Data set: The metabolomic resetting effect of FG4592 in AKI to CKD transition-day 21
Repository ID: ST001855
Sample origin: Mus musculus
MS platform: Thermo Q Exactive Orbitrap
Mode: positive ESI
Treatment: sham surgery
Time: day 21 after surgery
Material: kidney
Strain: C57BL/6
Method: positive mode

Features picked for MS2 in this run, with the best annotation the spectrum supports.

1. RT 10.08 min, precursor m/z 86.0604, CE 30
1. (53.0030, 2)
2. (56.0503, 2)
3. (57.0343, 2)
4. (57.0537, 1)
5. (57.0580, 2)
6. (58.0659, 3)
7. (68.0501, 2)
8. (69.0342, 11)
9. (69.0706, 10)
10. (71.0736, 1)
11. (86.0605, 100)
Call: Likely formula C4H7NO ([M+H]+, ion C4H8NO+). Estimated probability 0.94.
Annotated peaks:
  86.0605: C4H8NO+ precursor
  69.0342: C4H5O+ (loss of NH3)
  68.0501: C4H6N+ (loss of H2O)
  58.0659: C3H8N+ (loss of CO)
  57.0343: C3H5O+ (loss of CH3N)
  56.0503: C3H6N+ (loss of CH2O)
Candidates, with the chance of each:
  2-Pyrrolidinone, OC1=NCCC1 as [M+H]+ 0.12
  gamma-Aminobutyric acid, NCCCC(=O)O as [M+H-H2O]+ 0.04
  none of these 0.84

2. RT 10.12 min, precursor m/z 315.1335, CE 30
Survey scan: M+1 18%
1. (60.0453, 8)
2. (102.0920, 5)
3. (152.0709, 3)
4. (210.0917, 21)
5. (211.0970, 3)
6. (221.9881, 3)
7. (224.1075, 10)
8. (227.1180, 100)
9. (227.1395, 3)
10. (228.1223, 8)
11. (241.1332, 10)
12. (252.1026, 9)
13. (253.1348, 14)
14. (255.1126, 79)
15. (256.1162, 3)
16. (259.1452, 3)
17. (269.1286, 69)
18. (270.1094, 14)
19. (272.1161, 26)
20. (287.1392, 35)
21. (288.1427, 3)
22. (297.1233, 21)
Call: Likely formula C17H18N2O4 ([M+H]+, ion C17H19N2O4+). Class: Tetrapyrroles and derivatives. Estimated probability 0.96.
Annotated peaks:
  297.1233: C17H17N2O3+ (loss of H2O)
  287.1392: C16H19N2O3+ (loss of CO)
  272.1161: C15H16N2O3+•
  269.1286: C16H17N2O2+ (loss of CH2O2)
  255.1126: C15H15N2O2+ (loss of C2H4O2)
  253.1348: C16H17N2O+ (loss of CH2O3)
  252.1026: C16H14NO2+ (loss of CH5NO2)
  241.1332: C15H17N2O+ (loss of C2H2O3)
  227.1180: C14H15N2O+ (loss of C3H4O3)
  224.1075: C15H14NO+ (loss of C2H5NO3)
  210.0917: C14H12NO+ (loss of C3H7NO3)
  102.0920: C5H12NO+
  60.0453: C2H6NO+
Candidates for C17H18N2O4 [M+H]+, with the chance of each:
  C=CC1=C(C)C(=O)NC1=Cc1[nH]c(C=O)c(CCC(=O)O)c1C 0.18
  C=CC1=C(C)C(=Cc2[nH]c(C=O)c(CCC(=O)O)c2C)NC1=O 0.09
  none of these 0.73

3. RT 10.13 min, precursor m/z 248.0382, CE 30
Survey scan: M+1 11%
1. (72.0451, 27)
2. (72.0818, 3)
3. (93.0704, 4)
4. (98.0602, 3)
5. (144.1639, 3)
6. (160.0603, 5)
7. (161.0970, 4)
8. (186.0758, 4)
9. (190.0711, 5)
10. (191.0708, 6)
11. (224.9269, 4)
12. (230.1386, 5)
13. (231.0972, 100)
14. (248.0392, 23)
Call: No confident match or formula.

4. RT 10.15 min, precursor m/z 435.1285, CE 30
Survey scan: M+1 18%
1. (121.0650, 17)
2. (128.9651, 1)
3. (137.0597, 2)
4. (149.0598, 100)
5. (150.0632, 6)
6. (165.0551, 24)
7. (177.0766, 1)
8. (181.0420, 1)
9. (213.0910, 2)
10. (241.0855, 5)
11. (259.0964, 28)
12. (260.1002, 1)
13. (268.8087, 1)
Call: Likely formula C21H22O10 ([M+H]+, ion C21H23O10+). Estimated probability 0.96.
Annotated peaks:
  259.0964: C15H15O4+ (loss of C6H8O6)
  241.0855: C15H13O3+ (loss of C6H10O7)
  165.0551: C9H9O3+
  149.0598: C9H9O2+
  121.0650: C8H9O+
Candidates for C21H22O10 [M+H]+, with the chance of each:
  CC(C(=O)c1ccc(OC2OC(C(=O)O)C(O)C(O)C2O)cc1O)c1ccc(O)cc1 0.23
  none of these 0.77

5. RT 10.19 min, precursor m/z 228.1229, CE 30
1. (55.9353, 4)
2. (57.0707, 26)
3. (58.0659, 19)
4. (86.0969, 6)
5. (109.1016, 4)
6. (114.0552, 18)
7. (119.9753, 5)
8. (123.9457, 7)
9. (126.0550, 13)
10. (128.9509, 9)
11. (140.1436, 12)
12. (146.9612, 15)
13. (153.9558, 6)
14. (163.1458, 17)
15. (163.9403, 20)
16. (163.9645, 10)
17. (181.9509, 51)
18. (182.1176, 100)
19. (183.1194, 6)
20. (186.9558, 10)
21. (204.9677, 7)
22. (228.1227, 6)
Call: Likely formula C11H17NO4 ([M+H]+, ion C11H18NO4+). Class: Carboxylic acids and derivatives. Estimated probability 0.94.
Annotated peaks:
  228.1227: C11H18NO4+ precursor
  182.1176: C10H16NO2+ (loss of CH2O2)
  140.1436: C9H18N+ (loss of C2O4)
  126.0550: C6H8NO2+ (loss of C5H10O2)
  114.0552: C5H8NO2+ (loss of C6H10O2)
  109.1016: C8H13+ (loss of C3H5NO4)
  86.0969: C5H12N+ (loss of C6H6O4)
  58.0659: C3H8N+ (loss of C8H10O4)
  57.0707: C4H9+ (loss of C7H9NO4)

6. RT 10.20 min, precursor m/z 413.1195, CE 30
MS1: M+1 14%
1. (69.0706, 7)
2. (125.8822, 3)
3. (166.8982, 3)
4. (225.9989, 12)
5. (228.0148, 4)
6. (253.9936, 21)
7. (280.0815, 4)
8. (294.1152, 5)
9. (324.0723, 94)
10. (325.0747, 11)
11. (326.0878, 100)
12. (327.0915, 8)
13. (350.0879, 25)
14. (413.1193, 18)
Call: Unknown.

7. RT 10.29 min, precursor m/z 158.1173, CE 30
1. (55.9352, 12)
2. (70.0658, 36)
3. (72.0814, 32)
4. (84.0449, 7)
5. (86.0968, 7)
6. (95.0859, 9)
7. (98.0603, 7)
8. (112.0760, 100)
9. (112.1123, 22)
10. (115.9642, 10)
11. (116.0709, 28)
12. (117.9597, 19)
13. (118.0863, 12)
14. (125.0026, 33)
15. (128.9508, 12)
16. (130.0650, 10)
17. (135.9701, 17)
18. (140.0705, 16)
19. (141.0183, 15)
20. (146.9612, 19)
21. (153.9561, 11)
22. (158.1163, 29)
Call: Likely formula C8H15NO2 ([M+H]+, ion C8H16NO2+). Estimated probability 0.94.
Annotated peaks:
  158.1163: C8H16NO2+ precursor
  118.0863: C5H12NO2+ (loss of C3H4)
  116.0709: C5H10NO2+ (loss of C3H6)
  112.1123: C7H14N+ (loss of CH2O2)
  112.0760: C6H10NO+ (loss of C2H6O)
  98.0603: C5H8NO+ (loss of C3H8O)
  95.0859: C7H11+ (loss of CH5NO2)
  86.0968: C5H12N+ (loss of C3H4O2)
  84.0449: C4H6NO+ (loss of C4H10O)
  72.0814: C4H10N+ (loss of C4H6O2)
  70.0658: C4H8N+ (loss of C4H8O2)

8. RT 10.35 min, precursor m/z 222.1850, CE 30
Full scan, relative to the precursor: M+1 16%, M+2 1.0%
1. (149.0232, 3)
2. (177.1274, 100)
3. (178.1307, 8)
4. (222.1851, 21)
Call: Composition C14H24NO+; not identified further. Estimated probability 1.00.
Annotated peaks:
  222.1851: C14H24NO+ precursor
  177.1274: C12H17O+ (loss of C2H7N)

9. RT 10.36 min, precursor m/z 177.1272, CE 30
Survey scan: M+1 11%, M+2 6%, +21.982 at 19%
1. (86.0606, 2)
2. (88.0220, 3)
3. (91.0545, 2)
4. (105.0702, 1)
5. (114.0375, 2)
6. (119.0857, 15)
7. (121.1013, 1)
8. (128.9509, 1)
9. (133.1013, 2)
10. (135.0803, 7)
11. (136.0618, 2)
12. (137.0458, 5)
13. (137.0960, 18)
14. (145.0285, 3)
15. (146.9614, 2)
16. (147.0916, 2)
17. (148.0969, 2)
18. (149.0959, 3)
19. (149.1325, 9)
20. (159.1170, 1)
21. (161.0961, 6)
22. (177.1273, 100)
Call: Composition C12H17O+; not identified further. Estimated probability 0.98.
Annotated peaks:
  177.1273: C12H17O+ precursor
  161.0961: C11H13O+ (loss of CH4)
  159.1170: C12H15+ (loss of H2O)
  149.1325: C11H17+ (loss of CO)
  149.0959: C10H13O+ (loss of C2H4)
  137.0960: C9H13O+ (loss of C3H4)
  135.0803: C9H11O+ (loss of C3H6)
  133.1013: C10H13+ (loss of C2H4O)
  121.1013: C9H13+ (loss of C3H4O)
  119.0857: C9H11+ (loss of C3H6O)
  105.0702: C8H9+ (loss of C4H8O)
  91.0545: C7H7+ (loss of C5H10O)

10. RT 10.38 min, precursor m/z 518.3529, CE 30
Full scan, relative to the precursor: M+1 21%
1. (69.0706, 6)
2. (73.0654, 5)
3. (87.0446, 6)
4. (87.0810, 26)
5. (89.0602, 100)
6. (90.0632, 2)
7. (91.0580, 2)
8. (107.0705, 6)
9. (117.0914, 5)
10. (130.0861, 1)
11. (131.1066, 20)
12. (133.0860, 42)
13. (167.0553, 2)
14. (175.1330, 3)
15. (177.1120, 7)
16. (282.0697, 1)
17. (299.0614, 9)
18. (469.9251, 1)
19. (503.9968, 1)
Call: Likely formula C23H48O11 ([M+NH4]+, ion C23H52NO11+). Class: Organooxygen compounds. Estimated probability 0.98.
Annotated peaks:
  177.1120: C8H17O4+
  133.0860: C6H13O3+
  131.1066: C7H15O2+
  117.0914: C6H13O2+
  107.0705: C4H11O3+
  89.0602: C4H9O2+
  87.0810: C5H11O+
  87.0446: C4H7O2+
  73.0654: C4H9O+
  69.0706: C5H9+
Candidates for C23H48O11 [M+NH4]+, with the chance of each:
  CCCOCCOCCOCCOCCOCCOCCOCCOCCOCCOCCO 0.22
  CC(C)OCCOCCOCCOCCOCCOCCOCCOCCOCCOCCO 0.18
  none of these 0.60

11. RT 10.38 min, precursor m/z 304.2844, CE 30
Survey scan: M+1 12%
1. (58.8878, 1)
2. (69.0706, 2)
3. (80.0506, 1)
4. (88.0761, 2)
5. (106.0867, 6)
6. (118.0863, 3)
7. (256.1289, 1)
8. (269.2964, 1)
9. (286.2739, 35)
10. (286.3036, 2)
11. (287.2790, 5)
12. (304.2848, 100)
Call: Likely formula C17H37NO3 ([M+H]+, ion C17H38NO3+). Estimated probability 0.82.
Annotated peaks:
  304.2848: C17H38NO3+ precursor
  286.2739: C17H36NO2+ (loss of H2O)
  118.0863: C5H12NO2+ (loss of C12H26O)
  106.0867: C4H12NO2+ (loss of C13H26O)
  88.0761: C4H10NO+
  69.0706: C5H9+
Candidates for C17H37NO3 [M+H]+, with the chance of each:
  CCCCCCCCCCCC(O)CN(CCO)CCO (in silico) 0.20
  none of these 0.80

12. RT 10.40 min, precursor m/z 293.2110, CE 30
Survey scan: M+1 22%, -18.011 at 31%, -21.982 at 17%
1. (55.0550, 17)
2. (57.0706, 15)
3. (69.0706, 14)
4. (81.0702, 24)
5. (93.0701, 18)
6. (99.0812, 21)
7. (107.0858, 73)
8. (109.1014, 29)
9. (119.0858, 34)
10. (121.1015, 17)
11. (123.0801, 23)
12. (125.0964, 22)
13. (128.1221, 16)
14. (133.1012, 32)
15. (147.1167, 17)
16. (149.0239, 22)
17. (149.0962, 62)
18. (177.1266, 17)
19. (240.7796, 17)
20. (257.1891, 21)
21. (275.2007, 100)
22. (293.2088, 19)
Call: Composition C18H29O3+; not identified further. Estimated probability 1.00.
Annotated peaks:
  293.2088: C18H29O3+ precursor
  275.2007: C18H27O2+ (loss of H2O)
  149.0962: C10H13O+ (loss of C8H16O2)
  147.1167: C11H15+ (loss of C7H14O3)
  133.1012: C10H13+ (loss of C8H16O3)
  125.0964: C8H13O+ (loss of C10H16O2)
  123.0801: C8H11O+ (loss of C10H18O2)
  121.1015: C9H13+ (loss of C9H16O3)
  119.0858: C9H11+ (loss of C9H18O3)
  109.1014: C8H13+ (loss of C10H16O3)
  107.0858: C8H11+ (loss of C10H18O3)
  99.0812: C6H11O+ (loss of C12H18O2)
  93.0701: C7H9+
  81.0702: C6H9+
  69.0706: C5H9+
  57.0706: C4H9+
  55.0550: C4H7+
